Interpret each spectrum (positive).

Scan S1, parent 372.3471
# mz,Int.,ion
69.0699,65,C5H9+
81.0698,54,C6H9+
83.0856,84,C6H11+
95.0853,58,C7H11+
97.1010,100,C7H13+
109.1010,43,C8H13+
111.1170,59,C8H15+
319.3000,60,C22H39O+
354.3371,63,C22H44NO2+
355.3224,52,
ID: Composition C22H46NO3+; not identified further. Estimated probability 0.99. Elutes at 911 s.

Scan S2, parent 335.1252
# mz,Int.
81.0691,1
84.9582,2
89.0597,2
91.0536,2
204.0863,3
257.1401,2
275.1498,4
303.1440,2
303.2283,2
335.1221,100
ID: Unassigned. Elutes at 889 s.

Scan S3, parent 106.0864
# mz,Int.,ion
60.0445,8,C2H6NO+
70.0652,55,C4H8N+
88.0756,93,C4H10NO+
106.0862,100,C4H12NO2+ precursor
ID: Putatively Diethanolamine (C4H11NO2, [M+H]+): C(CO)NCCO. Compound class: Organonitrogen compounds. Elutes at 920 s.

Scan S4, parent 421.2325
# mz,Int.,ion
141.0885,1,C6H14NaO2+
146.9546,1,
146.9817,22,C2H5NaO4P+
147.0086,1,
203.0446,5,C6H13NaO4P+
221.0550,7,C6H15NaO5P+
321.1434,23,C12H27NaO6P+
322.1476,1,
421.2316,100,C18H39NaO7P+ precursor
ID: Ion C18H39NaO7P+, likely [M+Na]+ of C18H39O7P; structure open. Estimated probability 1.00. Elutes at 883 s.
Chance of each structure for C18H39O7P [M+Na]+: Tri(butoxyethyl)phosphate, CCCCOCCOP(=O)(OCCOCCCC)OCCOCCCC 0.17 | something else 0.83

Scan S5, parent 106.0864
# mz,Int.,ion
60.0446,7,C2H6NO+
62.0601,2,
70.0652,54,C4H8N+
88.0757,87,C4H10NO+
106.0863,100,C4H12NO2+ precursor
ID: [M+H]+ of C4H11NO2: Diethanolamine, OCCNCCO. Estimated probability 0.92. Elutes at 881 s.
Chance of each structure for C4H11NO2 [M+H]+: Diethanolamine, OCCNCCO 0.92 | something else 0.08

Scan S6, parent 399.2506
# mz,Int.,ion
55.0546,13,C4H7+
57.0701,35,C4H9+ from *CCCC
83.0858,19,C6H11+
98.9840,11,H4O4P+
101.0961,37,C6H13O+ from *CCOCCCC
125.0003,6,C2H6O4P+
143.0108,18,C2H8O5P+
199.0730,100,C6H16O5P+
299.1615,50,C12H28O6P+ from *OP(=O)(OCCOCCCC)OCCOCCCC
367.2195,8,
ID: [M+H]+ of C18H39O7P: Tri(butoxyethyl)phosphate, CCCCOCCOP(=O)(OCCOCCCC)OCCOCCCC. Class: Organic phosphoric acids and derivatives. Estimated probability 0.96. Elutes at 884 s.
Chance of each structure for C18H39O7P [M+H]+: Tri(butoxyethyl)phosphate, CCCCOCCOP(=O)(OCCOCCCC)OCCOCCCC 0.96 | something else 0.04

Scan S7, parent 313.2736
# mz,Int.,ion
57.0701,48,C4H9+
71.0856,46,C5H11+
81.0699,51,C6H9+
83.0855,43,C6H11+
91.0543,45,C7H7+
95.0855,44,C7H11+
97.1011,46,C7H13+
141.1275,58,C9H17O+
245.2261,39,C18H29+
299.2578,100,C18H35O3+
ID: Ion C19H37O3+, likely [M+H]+ of C19H36O3; structure open. Class: Fatty Acyls. Estimated probability 0.96. Elutes at 923 s.
Chance of each structure for C19H36O3 [M+H]+: Methyl 10-oxooctadecanoate, CCCCCCCCC(=O)CCCCCCCCC(=O)OC 0.27 | something else 0.73

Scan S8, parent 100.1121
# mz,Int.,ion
55.0544,37,C4H7+
59.0490,12,
70.0647,8,C4H8N+
72.0446,5,
72.0805,7,C4H10N+
83.0856,100,C6H11+
86.9926,7,
100.1120,37,C6H14N+ precursor
ID: Composition C6H14N+; not identified further. Class: Organonitrogen compounds. Estimated probability 1.00. Elutes at 876 s.

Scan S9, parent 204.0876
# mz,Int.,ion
55.0544,50,C4H7+
57.0700,19,C4H9+
89.0418,44,C4H9S+
96.9626,33,
116.0525,26,C5H10NS+
128.1433,33,C8H18N+
140.9519,19,
148.0788,31,
158.9629,37,
204.0885,100,C9H18NS2+ precursor
ID: Composition C9H18NS2+; not identified further. Another ion of the same compound would help confirm this. Estimated probability 0.95. Elutes at 876 s.

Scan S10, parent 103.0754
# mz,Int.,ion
56.9650,9,
58.0653,31,
60.0560,12,
67.0836,5,
70.9802,11,
71.0491,81,C4H7O+
71.9520,8,
84.9599,13,
88.9904,8,
103.0752,100,C5H11O2+ precursor
ID: Ion C5H11O2+, likely [M+H]+ of C5H10O2; structure open. Estimated probability 0.97. Elutes at 875 s.
Chance of each structure for C5H10O2 [M+H]+: Methyl isobutyrate, COC(=O)C(C)C 0.45 | Methyl butyrate, CCCC(=O)OC 0.10 | something else 0.45

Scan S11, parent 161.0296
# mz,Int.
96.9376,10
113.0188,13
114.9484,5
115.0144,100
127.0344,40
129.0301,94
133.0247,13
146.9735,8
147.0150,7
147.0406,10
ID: Unknown. Elutes at 881 s.

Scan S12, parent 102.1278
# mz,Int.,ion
56.0497,5,
56.9652,3,
57.0699,7,C4H9+
58.0651,14,C3H8N+
60.0809,21,C3H10N+
70.9803,3,
71.0491,19,
74.0598,6,
74.0961,4,C4H12N+
102.1276,100,C6H16N+ precursor
ID: Composition C6H16N+; not identified further. Class: Organonitrogen compounds. Estimated probability 1.00. Elutes at 909 s.

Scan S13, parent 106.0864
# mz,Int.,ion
60.0445,8,C2H6NO+
70.0652,48,C4H8N+
88.0756,92,C4H10NO+
106.0863,100,C4H12NO2+ precursor
ID: [M+H]+ of C4H11NO2: Diethanolamine, OCCNCCO. Class: Organonitrogen compounds. Estimated probability 0.92. Elutes at 914 s.
Chance of each structure for C4H11NO2 [M+H]+: Diethanolamine, OCCNCCO 0.92 | something else 0.08

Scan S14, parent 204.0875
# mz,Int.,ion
55.0544,50,C4H7+
72.0806,16,C4H10N+
89.0418,49,C4H9S+
96.9625,40,
128.1430,32,C8H18N+
130.0690,17,C6H12NS+
140.9524,24,
148.0789,21,
158.9628,48,
204.0882,100,C9H18NS2+ precursor
ID: Composition C9H18NS2+; not identified further. Another ion of the same compound would help confirm this. Estimated probability 0.95. Elutes at 908 s.

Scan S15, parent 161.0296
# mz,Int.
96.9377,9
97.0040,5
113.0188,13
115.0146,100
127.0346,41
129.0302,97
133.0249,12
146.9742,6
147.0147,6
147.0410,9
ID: No annotation. Elutes at 922 s.

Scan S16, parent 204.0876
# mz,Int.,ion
55.0545,51,C4H7+
57.0702,16,C4H9+
89.0420,46,C4H9S+
96.9626,44,
116.0532,16,C5H10NS+
128.1434,33,C8H18N+
140.9525,25,
148.0788,20,
158.9631,48,
204.0874,100,C9H18NS2+ precursor
ID: Composition C9H18NS2+; not identified further. Another ion of the same compound would help confirm this. Estimated probability 0.95. Elutes at 923 s.

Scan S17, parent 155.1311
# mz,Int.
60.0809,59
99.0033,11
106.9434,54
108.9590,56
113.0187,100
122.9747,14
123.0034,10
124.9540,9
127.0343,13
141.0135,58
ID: No confident match or formula. Elutes at 921 s.

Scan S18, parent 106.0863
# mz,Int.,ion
60.0445,7,C2H6NO+
70.0651,52,C4H8N+
88.0391,2,
88.0756,94,C4H10NO+
89.0794,2,
91.0552,3,
106.0861,100,C4H12NO2+ precursor
ID: [M+H]+ of C4H11NO2: Diethanolamine, OCCNCCO. Class: Organonitrogen compounds. Estimated probability 0.92. Elutes at 876 s.
Chance of each structure for C4H11NO2 [M+H]+: Diethanolamine, OCCNCCO 0.92 | something else 0.08

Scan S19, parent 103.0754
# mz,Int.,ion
56.9650,7,
58.0656,22,
60.0562,9,
70.9810,7,
71.0491,76,C4H7O+
71.9522,7,
84.9602,10,
86.0609,7,
103.0752,100,C5H11O2+ precursor
ID: Ion C5H11O2+, likely [M+H]+ of C5H10O2; structure open. Estimated probability 0.97. Elutes at 886 s.
Chance of each structure for C5H10O2 [M+H]+: Methyl isobutyrate, COC(=O)C(C)C 0.45 | Methyl butyrate, CCCC(=O)OC 0.10 | something else 0.45

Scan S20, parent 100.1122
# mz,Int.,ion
55.0545,37,C4H7+
56.0501,8,C3H6N+
59.0494,17,
69.0706,4,C5H9+
70.0651,9,C4H8N+
72.0444,7,
72.0809,6,C4H10N+
83.0856,100,C6H11+
86.9926,7,
100.1120,37,C6H14N+ precursor
ID: Composition C6H14N+; not identified further. Class: Organonitrogen compounds. Estimated probability 1.00. Elutes at 898 s.

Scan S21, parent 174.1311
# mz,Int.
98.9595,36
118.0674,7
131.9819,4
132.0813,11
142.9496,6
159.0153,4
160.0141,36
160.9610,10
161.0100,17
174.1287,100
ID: Not annotated. Elutes at 889 s.

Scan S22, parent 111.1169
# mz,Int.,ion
55.0545,19,C4H7+
57.0698,2,
69.0700,100,C5H9+
70.0650,3,
70.0731,4,
78.9942,7,
83.0599,6,
83.0850,7,C6H11+
94.0646,6,
111.1170,4,C8H15+ precursor
ID: Composition C8H15+; not identified further. Estimated probability 1.00. Elutes at 900 s.

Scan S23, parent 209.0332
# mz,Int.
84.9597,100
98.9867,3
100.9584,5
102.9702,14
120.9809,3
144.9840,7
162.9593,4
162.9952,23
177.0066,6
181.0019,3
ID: Not annotated. Elutes at 903 s.

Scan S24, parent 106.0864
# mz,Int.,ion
60.0448,8,C2H6NO+
70.0652,52,C4H8N+
86.0639,2,
88.0756,89,C4H10NO+
106.0862,100,C4H12NO2+ precursor
ID: [M+H]+ of C4H11NO2: Diethanolamine, OCCNCCO. Class: Organonitrogen compounds. Estimated probability 0.92. Elutes at 899 s.
Chance of each structure for C4H11NO2 [M+H]+: Diethanolamine, OCCNCCO 0.92 | something else 0.08

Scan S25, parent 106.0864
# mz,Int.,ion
60.0448,7,C2H6NO+
70.0652,53,C4H8N+
88.0757,90,C4H10NO+
91.0545,2,
106.0862,100,C4H12NO2+ precursor
ID: [M+H]+ of C4H11NO2: Diethanolamine, OCCNCCO. Class: Organonitrogen compounds. Estimated probability 0.92. Elutes at 909 s.
Chance of each structure for C4H11NO2 [M+H]+: Diethanolamine, OCCNCCO 0.92 | something else 0.08

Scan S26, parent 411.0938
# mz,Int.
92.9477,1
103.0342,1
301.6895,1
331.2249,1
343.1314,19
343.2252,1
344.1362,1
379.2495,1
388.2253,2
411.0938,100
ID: No confident match or formula. Elutes at 892 s.

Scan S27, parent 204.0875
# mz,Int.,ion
55.0545,51,C4H7+
89.0418,43,C4H9S+
96.9626,38,
116.0528,21,C5H10NS+
128.1434,33,C8H18N+
130.0690,16,C6H12NS+
140.9524,22,
148.0793,26,
158.9628,46,
204.0873,100,C9H18NS2+ precursor
ID: Composition C9H18NS2+; not identified further. Another ion of the same compound would help confirm this. Estimated probability 0.95. Elutes at 903 s.

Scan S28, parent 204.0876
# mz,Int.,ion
55.0545,48,C4H7+
57.0701,17,C4H9+
89.0418,43,C4H9S+
96.9625,32,
116.0526,26,C5H10NS+
128.1432,30,C8H18N+
140.9523,22,
148.0788,31,
158.9629,38,
204.0871,100,C9H18NS2+ precursor
ID: Composition C9H18NS2+; not identified further. Another ion of the same compound would help confirm this. Estimated probability 0.94. Elutes at 881 s.

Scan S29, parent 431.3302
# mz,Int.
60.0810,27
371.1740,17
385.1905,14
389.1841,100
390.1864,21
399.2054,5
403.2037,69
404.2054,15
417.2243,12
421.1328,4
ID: Unknown. Elutes at 918 s.

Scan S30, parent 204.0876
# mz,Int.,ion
55.0545,48,C4H7+
72.0807,15,C4H10N+
89.0419,47,C4H9S+
96.9627,40,
116.0527,19,C5H10NS+
128.1434,33,C8H18N+
140.9521,26,
148.0791,24,
158.9630,48,
204.0882,100,C9H18NS2+ precursor
ID: Composition C9H18NS2+; not identified further. Another ion of the same compound would help confirm this. Estimated probability 0.95. Elutes at 894 s.

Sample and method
Source: Mus musculus
Acquired on: Q Exactive HF
Sample: material: pancreatic islets
Data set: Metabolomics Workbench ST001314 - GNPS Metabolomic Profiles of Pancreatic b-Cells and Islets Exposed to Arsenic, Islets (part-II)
